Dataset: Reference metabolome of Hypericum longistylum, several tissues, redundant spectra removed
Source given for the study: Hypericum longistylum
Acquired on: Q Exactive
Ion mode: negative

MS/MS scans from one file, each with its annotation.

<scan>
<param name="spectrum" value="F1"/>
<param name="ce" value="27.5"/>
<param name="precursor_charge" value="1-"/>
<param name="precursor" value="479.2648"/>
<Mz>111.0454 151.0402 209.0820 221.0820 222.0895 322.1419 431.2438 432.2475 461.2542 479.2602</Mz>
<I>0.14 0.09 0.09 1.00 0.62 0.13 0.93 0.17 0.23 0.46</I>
<ann>"C6H7O2-" "C8H7O3-" "C11H13O4-" "C12H13O4-" "C12H14O4-•" "C17H22O6-•" "C25H35O6- loss of CH4O2" "" "C26H37O7- loss of H2O" "C26H39O8- (precursor)"</ann>
</scan>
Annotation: C26H39O8-; most likely C26H40O8 as [M-H]-. No structure assigned.

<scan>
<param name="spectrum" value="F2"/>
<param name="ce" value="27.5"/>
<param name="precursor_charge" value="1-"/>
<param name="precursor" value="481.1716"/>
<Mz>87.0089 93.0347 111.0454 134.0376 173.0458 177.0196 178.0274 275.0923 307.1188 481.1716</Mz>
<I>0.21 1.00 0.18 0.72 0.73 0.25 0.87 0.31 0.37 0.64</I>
<ann>"C3H3O3-" "C6H5O-" "C6H7O2-" "C8H6O2-•" "C7H9O5-" "C9H5O4-" "C9H6O4-•" "C15H15O5-" "C16H19O6-" "C23H29O11- (precursor)"</ann>
</scan>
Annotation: C23H29O11-; most likely C23H30O11 as [M-H]-. No structure assigned. Class: Organooxygen compounds.

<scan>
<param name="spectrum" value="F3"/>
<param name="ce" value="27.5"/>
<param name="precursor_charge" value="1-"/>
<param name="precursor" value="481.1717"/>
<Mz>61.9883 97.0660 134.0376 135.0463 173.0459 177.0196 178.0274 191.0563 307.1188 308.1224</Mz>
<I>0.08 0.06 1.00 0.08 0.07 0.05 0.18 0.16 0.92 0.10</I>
<ann>"" "C6H9O-" "C8H6O2-•" "C8H7O2-" "C7H9O5-" "C9H5O4-" "C9H6O4-•" "C7H11O6-" "C16H19O6-" ""</ann>
</scan>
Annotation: C23H29O11-; most likely C23H30O11 as [M-H]-. No structure assigned.

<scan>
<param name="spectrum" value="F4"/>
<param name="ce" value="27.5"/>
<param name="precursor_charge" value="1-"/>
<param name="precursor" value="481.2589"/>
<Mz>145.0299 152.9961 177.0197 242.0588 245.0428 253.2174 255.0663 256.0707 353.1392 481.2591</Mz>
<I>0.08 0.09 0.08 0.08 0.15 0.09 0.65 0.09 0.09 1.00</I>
<ann>"C9H5O2-" "" "C9H5O4-" "C14H10O4-•" "" "C16H29O2-" "C15H11O4-" "" "C21H21O5-" "C29H37O6- (precursor)"</ann>
</scan>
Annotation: C29H37O6-; most likely C29H38O6 as [M-H]-. No structure assigned.

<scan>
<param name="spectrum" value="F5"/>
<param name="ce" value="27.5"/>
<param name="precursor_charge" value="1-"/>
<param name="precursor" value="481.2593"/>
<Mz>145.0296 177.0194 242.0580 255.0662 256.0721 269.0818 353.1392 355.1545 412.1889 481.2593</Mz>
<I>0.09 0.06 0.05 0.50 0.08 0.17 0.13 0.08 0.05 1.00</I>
<ann>"C9H5O2-" "C9H5O4-" "C14H10O4-•" "C15H11O4-" "" "C16H13O4-" "C21H21O5-" "C21H23O5-" "C24H28O6-•" "C29H37O6- (precursor)"</ann>
</scan>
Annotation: C29H37O6-; most likely C29H38O6 as [M-H]-. No structure assigned.

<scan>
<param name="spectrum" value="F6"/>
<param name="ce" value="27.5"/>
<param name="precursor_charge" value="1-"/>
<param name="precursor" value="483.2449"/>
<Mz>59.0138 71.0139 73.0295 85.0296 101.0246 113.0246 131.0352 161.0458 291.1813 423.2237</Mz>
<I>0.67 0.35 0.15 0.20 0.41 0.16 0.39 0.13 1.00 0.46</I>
<ann>"C2H3O2-" "C3H3O2-" "C3H5O2-" "C4H5O2-" "C4H5O3-" "C5H5O3-" "C5H7O4-" "C6H9O5-" "C14H27O6-" "C19H35O10- loss of C2H4O2"</ann>
</scan>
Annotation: C21H39O12-; most likely C19H36O10 as [M+CH3COO]-. No structure assigned.
Possible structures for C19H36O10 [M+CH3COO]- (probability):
  CCCCCCCCOC1OC(COC2OCC(O)C(O)C2O)C(O)C(O)C1O (0.10)
  other (0.90)

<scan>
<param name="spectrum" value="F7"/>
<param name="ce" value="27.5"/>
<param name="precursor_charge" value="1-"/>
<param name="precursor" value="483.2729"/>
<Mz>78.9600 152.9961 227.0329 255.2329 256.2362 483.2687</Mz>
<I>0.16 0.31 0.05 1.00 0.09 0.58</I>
<ann>"O3P-" "C3H6O5P-" "C6H12O7P-" "C16H31O2-" "" "C22H44O9P- (precursor)"</ann>
</scan>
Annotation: [M-H]- of LPG 16:0, C22H45O9P (rule-based lipid annotation).

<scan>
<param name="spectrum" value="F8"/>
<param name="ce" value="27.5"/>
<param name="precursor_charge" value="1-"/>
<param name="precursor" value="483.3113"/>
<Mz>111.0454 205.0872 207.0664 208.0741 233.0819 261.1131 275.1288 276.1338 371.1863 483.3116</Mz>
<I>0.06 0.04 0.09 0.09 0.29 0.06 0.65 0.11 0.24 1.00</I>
<ann>"C6H7O2-" "C12H13O3-" "C11H11O4-" "C11H12O4-•" "C13H13O4-" "C15H17O4-" "C16H19O4-" "" "C22H27O5-" "C30H43O5- (precursor)"</ann>
</scan>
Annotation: C30H43O5-; most likely C30H44O5 as [M-H]-. No structure assigned.
Possible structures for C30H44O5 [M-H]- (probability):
  C=C(C)C1CCC(C)(O)C1CC1=C(O)C(CC=C(C)C)(CC=C(C)C)C(=O)C(C(=O)C(C)C)=C1O (0.13)
  CC(C)=CCCC1(C)C(O)CC2(CC=C(C)C)C(=O)C1(C(=O)C(C)C)C(=O)C(CC=C(C)C)=C2O (0.05)
  CC(C)=CCC1(CC=C(C)C)C(=O)C(C(=O)C(C)C)=C(O)C(C2CC3(C(C)C)CCC2(C)O3)=C1O (0.04)
  C=C(C)C1CCC(C)(O)C(C2=C(O)C(CC=C(C)C)(CC=C(C)C)C(=O)C(C(=O)C(C)C)=C2O)C1 (0.03)
  other (0.75)

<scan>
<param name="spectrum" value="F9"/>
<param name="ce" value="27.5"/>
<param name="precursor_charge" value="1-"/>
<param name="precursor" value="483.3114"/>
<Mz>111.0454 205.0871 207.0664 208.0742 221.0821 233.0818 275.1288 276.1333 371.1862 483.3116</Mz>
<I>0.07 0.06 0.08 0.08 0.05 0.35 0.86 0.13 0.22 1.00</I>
<ann>"C6H7O2-" "C12H13O3-" "C11H11O4-" "" "C12H13O4-" "C13H13O4-" "C16H19O4-" "" "C22H27O5-" "C30H43O5- (precursor)"</ann>
</scan>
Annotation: C30H43O5-; most likely C30H44O5 as [M-H]-. No structure assigned.
Possible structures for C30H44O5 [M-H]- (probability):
  C=C(C)C1CCC(C)(O)C1CC1=C(O)C(CC=C(C)C)(CC=C(C)C)C(=O)C(C(=O)C(C)C)=C1O (0.13)
  CC(C)=CCCC1(C)C(O)CC2(CC=C(C)C)C(=O)C1(C(=O)C(C)C)C(=O)C(CC=C(C)C)=C2O (0.05)
  CC(C)=CCC1(CC=C(C)C)C(=O)C(C(=O)C(C)C)=C(O)C(C2CC3(C(C)C)CCC2(C)O3)=C1O (0.04)
  C=C(C)C1CCC(C)(O)C(C2=C(O)C(CC=C(C)C)(CC=C(C)C)C(=O)C(C(=O)C(C)C)=C2O)C1 (0.03)
  other (0.75)

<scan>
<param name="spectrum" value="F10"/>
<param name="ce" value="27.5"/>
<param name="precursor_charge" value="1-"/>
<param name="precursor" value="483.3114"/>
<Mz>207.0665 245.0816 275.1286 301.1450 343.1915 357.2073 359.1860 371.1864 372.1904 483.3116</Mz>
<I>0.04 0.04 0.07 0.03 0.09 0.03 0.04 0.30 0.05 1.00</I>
<ann>"C11H11O4-" "C14H13O4-" "C16H19O4-" "C18H21O4-" "C21H27O4-" "C22H29O4-" "C21H27O5-" "C22H27O5-" "" "C30H43O5- (precursor)"</ann>
</scan>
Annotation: C30H43O5-; most likely C30H44O5 as [M-H]-. No structure assigned.

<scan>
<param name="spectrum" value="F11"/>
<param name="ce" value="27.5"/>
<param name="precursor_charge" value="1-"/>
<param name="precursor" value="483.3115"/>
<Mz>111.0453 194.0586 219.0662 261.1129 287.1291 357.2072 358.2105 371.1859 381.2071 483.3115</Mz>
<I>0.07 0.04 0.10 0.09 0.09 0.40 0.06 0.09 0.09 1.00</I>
<ann>"C6H7O2-" "" "C12H11O4-" "C15H17O4-" "C17H19O4-" "C22H29O4-" "" "C22H27O5-" "C24H29O4-" "C30H43O5- (precursor)"</ann>
</scan>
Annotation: C30H43O5-; most likely C30H44O5 as [M-H]-. No structure assigned.
Possible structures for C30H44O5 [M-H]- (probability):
  CC(C)=CCC1(CC=C(C)C)C(=O)C(C(=O)C(C)C)=C(O)C(C2C=C(C(C)C)CCC2(C)O)=C1O (0.19)
  CC(C)=CCCC1(C)C(O)CC2(CC=C(C)C)C(=O)C1(C(=O)C(C)C)C(=O)C(CC=C(C)C)=C2O (0.13)
  CC(C)=CCC1(CC=C(C)C)C(=O)C(C(=O)C(C)C)=C(O)C(C2CC3CCC2(C)OC3(C)C)=C1O (0.06)
  C=C(C)C1CCC(C)(O)C1CC1=C(O)C(CC=C(C)C)(CC=C(C)C)C(=O)C(C(=O)C(C)C)=C1O (0.04)
  CC(C)=CCC1(CC=C(C)C)C(=O)C(C(=O)C(C)C)=C(O)C2=C1OC(C)(C)C1CCC(C)(O)C1C2 (0.03)
  other (0.55)

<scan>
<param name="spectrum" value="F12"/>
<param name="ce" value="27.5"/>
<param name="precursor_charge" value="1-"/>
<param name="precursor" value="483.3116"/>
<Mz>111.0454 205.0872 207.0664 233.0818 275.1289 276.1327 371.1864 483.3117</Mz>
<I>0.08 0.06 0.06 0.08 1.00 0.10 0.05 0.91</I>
<ann>"C6H7O2-" "C12H13O3-" "C11H11O4-" "C13H13O4-" "C16H19O4-" "" "C22H27O5-" "C30H43O5- (precursor)"</ann>
</scan>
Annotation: C30H43O5-; most likely C30H44O5 as [M-H]-. No structure assigned.
Possible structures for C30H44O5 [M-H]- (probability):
  C=C(C)C1CCC(C)(O)C1CC1=C(O)C(CC=C(C)C)(CC=C(C)C)C(=O)C(C(=O)C(C)C)=C1O (0.13)
  CC(C)=CCCC1(C)C(O)CC2(CC=C(C)C)C(=O)C1(C(=O)C(C)C)C(=O)C(CC=C(C)C)=C2O (0.05)
  CC(C)=CCC1(CC=C(C)C)C(=O)C(C(=O)C(C)C)=C(O)C(C2CC3(C(C)C)CCC2(C)O3)=C1O (0.04)
  C=C(C)C1CCC(C)(O)C(C2=C(O)C(CC=C(C)C)(CC=C(C)C)C(=O)C(C(=O)C(C)C)=C2O)C1 (0.03)
  other (0.75)

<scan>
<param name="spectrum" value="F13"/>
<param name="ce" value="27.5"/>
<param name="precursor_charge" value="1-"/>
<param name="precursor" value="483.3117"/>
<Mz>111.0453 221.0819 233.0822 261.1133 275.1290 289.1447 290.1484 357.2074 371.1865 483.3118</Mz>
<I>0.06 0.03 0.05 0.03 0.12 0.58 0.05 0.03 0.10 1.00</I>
<ann>"C6H7O2-" "C12H13O4-" "C13H13O4-" "C15H17O4-" "C16H19O4-" "C17H21O4-" "" "C22H29O4-" "C22H27O5-" "C30H43O5- (precursor)"</ann>
</scan>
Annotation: Best ion formula, uncertain: C30H43O5-.

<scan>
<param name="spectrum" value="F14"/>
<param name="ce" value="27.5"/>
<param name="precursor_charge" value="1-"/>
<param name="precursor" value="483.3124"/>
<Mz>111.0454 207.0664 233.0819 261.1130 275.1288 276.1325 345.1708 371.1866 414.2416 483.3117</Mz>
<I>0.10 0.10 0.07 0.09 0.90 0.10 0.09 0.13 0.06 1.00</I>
<ann>"C6H7O2-" "C11H11O4-" "C13H13O4-" "C15H17O4-" "C16H19O4-" "" "C20H25O5-" "C22H27O5-" "" "C30H43O5- (precursor)"</ann>
</scan>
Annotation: C30H43O5-; most likely C30H44O5 as [M-H]-. No structure assigned.
Possible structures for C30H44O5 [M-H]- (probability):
  C=C(C)C1CCC(C)(O)C1CC1=C(O)C(CC=C(C)C)(CC=C(C)C)C(=O)C(C(=O)C(C)C)=C1O (0.13)
  CC(C)=CCCC1(C)C(O)CC2(CC=C(C)C)C(=O)C1(C(=O)C(C)C)C(=O)C(CC=C(C)C)=C2O (0.05)
  CC(C)=CCC1(CC=C(C)C)C(=O)C(C(=O)C(C)C)=C(O)C(C2CC3(C(C)C)CCC2(C)O3)=C1O (0.04)
  C=C(C)C1CCC(C)(O)C(C2=C(O)C(CC=C(C)C)(CC=C(C)C)C(=O)C(C(=O)C(C)C)=C2O)C1 (0.03)
  other (0.75)

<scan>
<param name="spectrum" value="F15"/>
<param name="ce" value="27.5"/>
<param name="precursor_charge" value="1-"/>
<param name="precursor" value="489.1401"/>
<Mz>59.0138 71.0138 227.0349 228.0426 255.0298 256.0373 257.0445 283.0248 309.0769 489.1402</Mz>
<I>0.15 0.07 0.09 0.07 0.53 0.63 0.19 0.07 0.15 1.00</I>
<ann>"C2H3O2-" "C3H3O2-" "C13H7O4-" "C13H8O4-•" "" "C14H8O5-•" "" "" "C18H13O5-" "C24H25O11- (precursor)"</ann>
</scan>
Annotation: C24H25O11-; most likely C24H26O11 as [M-H]-. No structure assigned.

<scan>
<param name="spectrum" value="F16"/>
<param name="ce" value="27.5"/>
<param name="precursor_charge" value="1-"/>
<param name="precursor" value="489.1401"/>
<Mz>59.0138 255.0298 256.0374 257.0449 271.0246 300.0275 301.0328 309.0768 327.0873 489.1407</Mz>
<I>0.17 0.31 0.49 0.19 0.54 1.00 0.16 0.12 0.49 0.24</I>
<ann>"C2H3O2-" "" "C14H8O5-•" "C14H9O5-" "" "C15H8O7-•" "" "C18H13O5-" "C18H15O6-" "C24H25O11- (precursor)"</ann>
</scan>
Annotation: C24H25O11-; most likely C24H26O11 as [M-H]-. No structure assigned.

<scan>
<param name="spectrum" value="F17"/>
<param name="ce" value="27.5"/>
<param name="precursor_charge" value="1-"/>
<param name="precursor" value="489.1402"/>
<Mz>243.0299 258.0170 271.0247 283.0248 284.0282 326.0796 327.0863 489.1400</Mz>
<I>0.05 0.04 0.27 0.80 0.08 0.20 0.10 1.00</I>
<ann>"C13H7O5-" "" "" "" "" "C18H14O6-•" "" "C24H25O11- (precursor)"</ann>
</scan>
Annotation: C24H25O11-; most likely C24H26O11 as [M-H]-. No structure assigned.

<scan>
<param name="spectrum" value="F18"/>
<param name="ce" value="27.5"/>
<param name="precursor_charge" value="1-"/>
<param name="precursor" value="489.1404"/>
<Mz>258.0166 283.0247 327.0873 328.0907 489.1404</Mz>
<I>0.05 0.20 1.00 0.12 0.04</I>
<ann>"" "" "C18H15O6-" "" "C24H25O11- (precursor)"</ann>
</scan>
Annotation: C24H25O11-; most likely C24H26O11 as [M-H]-. No structure assigned.

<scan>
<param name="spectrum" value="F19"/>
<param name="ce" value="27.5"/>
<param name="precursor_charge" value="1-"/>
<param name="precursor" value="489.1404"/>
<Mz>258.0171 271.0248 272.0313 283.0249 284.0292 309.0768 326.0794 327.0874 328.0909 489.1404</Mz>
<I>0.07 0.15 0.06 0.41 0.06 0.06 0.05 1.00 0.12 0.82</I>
<ann>"" "" "" "" "" "C18H13O5-" "" "C18H15O6-" "" "C24H25O11- (precursor)"</ann>
</scan>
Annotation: C24H25O11-; most likely C24H26O11 as [M-H]-. No structure assigned.

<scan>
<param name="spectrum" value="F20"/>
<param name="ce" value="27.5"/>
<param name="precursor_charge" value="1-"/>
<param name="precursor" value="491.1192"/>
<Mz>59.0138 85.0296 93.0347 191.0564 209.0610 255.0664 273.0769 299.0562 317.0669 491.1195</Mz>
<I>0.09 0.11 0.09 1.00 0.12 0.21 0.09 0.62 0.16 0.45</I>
<ann>"C2H3O2-" "C4H5O2-" "C6H5O-" "C7H11O6-" "C14H9O2-" "C15H11O4-" "C15H13O5-" "C16H11O6-" "C16H13O7-" "C23H23O12- (precursor)"</ann>
</scan>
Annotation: Ion formula C23H23O12-; adduct and structure open.

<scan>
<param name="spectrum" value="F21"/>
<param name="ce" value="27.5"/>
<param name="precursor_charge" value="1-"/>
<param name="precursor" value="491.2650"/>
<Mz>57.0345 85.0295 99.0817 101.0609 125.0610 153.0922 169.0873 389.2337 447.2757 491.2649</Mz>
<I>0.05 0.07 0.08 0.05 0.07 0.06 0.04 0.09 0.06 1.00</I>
<ann>"C3H5O-" "C4H5O2-" "C6H11O-" "C5H9O2-" "C7H9O2-" "C9H13O2-" "C9H13O3-" "C23H33O5-" "C26H39O6- loss of CO2" "C27H39O8- (precursor)"</ann>
</scan>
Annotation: Best ion formula, uncertain: C27H39O8-.

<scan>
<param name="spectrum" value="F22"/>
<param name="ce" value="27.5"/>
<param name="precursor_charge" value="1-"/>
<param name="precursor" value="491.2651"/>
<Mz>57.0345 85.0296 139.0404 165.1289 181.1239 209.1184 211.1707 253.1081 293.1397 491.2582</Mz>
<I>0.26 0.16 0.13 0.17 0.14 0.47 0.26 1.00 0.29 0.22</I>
<ann>"C3H5O-" "C4H5O2-" "C7H7O3-" "C11H17O-" "C11H17O2-" "C12H17O3-" "C13H23O2-" "C13H17O5-" "C16H21O5-" ""</ann>
</scan>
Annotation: C27H39O8-; most likely C27H40O8 as [M-H]-. No structure assigned.

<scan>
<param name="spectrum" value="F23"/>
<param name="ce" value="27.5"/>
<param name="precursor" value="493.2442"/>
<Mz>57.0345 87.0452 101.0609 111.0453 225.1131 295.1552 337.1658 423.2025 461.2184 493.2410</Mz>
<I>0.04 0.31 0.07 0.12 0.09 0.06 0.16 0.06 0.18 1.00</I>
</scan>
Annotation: No annotation.

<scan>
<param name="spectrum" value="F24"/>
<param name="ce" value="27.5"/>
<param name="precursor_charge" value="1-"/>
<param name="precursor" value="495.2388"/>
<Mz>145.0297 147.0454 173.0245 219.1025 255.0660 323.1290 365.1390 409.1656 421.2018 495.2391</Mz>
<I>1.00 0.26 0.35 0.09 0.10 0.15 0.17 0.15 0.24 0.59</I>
<ann>"C9H5O2-" "C9H7O2-" "" "C13H15O3-" "C15H11O4-" "C20H19O4-" "C22H21O5-" "C24H25O6- loss of C5H10O" "C26H29O5- loss of C3H6O2" "C29H35O7- (precursor)"</ann>
</scan>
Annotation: Ion formula C29H35O7-; adduct and structure open.

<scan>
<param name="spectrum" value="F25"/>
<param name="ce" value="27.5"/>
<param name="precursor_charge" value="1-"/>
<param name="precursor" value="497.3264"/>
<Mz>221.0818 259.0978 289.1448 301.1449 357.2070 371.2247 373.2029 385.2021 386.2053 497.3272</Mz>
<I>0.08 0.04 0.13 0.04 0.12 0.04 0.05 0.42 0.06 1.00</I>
<ann>"C12H13O4-" "C15H15O4-" "C17H21O4-" "C18H21O4-" "C22H29O4-" "C23H31O4-" "C22H29O5-" "C23H29O5-" "" "C31H45O5- (precursor)"</ann>
</scan>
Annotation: C31H45O5-; most likely C31H46O5 as [M-H]-. No structure assigned.

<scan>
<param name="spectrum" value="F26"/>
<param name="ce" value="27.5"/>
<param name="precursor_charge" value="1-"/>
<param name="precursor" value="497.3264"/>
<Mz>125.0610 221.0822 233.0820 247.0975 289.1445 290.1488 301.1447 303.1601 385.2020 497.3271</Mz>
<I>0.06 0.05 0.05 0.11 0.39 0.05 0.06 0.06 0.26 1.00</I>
<ann>"C7H9O2-" "C12H13O4-" "C13H13O4-" "C14H15O4-" "C17H21O4-" "" "C18H21O4-" "C18H23O4-" "C23H29O5-" "C31H45O5- (precursor)"</ann>
</scan>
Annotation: C31H45O5-; most likely C31H46O5 as [M-H]-. No structure assigned.

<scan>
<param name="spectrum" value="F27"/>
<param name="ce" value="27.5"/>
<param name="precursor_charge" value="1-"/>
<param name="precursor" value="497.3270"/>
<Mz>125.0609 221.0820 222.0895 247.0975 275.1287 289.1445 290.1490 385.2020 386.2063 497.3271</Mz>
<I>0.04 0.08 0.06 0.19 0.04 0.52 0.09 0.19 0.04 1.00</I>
<ann>"C7H9O2-" "C12H13O4-" "C12H14O4-•" "C14H15O4-" "C16H19O4-" "C17H21O4-" "" "C23H29O5-" "" "C31H45O5- (precursor)"</ann>
</scan>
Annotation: C31H45O5-; most likely C31H46O5 as [M-H]-. No structure assigned.

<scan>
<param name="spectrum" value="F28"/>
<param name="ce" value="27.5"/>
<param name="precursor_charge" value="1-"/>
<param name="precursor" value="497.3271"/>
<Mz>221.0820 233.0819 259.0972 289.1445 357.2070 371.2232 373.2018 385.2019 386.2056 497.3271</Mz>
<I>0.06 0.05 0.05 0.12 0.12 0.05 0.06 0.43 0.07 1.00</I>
<ann>"C12H13O4-" "C13H13O4-" "C15H15O4-" "C17H21O4-" "C22H29O4-" "C23H31O4-" "C22H29O5-" "C23H29O5-" "" "C31H45O5- (precursor)"</ann>
</scan>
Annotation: C31H45O5-; most likely C31H46O5 as [M-H]-. No structure assigned.

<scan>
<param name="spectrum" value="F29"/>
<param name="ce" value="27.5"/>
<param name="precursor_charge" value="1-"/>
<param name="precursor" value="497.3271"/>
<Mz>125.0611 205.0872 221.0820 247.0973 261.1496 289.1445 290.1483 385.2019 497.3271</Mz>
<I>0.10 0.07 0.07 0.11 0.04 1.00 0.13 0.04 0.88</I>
<ann>"C7H9O2-" "C12H13O3-" "C12H13O4-" "C14H15O4-" "C16H21O3-" "C17H21O4-" "" "C23H29O5-" "C31H45O5- (precursor)"</ann>
</scan>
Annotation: C31H45O5-; most likely C31H46O5 as [M-H]-. No structure assigned.

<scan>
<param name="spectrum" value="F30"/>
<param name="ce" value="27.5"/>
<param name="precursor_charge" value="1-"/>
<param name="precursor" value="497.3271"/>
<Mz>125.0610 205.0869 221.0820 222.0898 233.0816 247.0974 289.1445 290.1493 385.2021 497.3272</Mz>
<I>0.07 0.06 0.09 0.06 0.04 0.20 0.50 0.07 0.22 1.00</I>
<ann>"C7H9O2-" "C12H13O3-" "C12H13O4-" "C12H14O4-•" "C13H13O4-" "C14H15O4-" "C17H21O4-" "" "C23H29O5-" "C31H45O5- (precursor)"</ann>
</scan>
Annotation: C31H45O5-; most likely C31H46O5 as [M-H]-. No structure assigned.
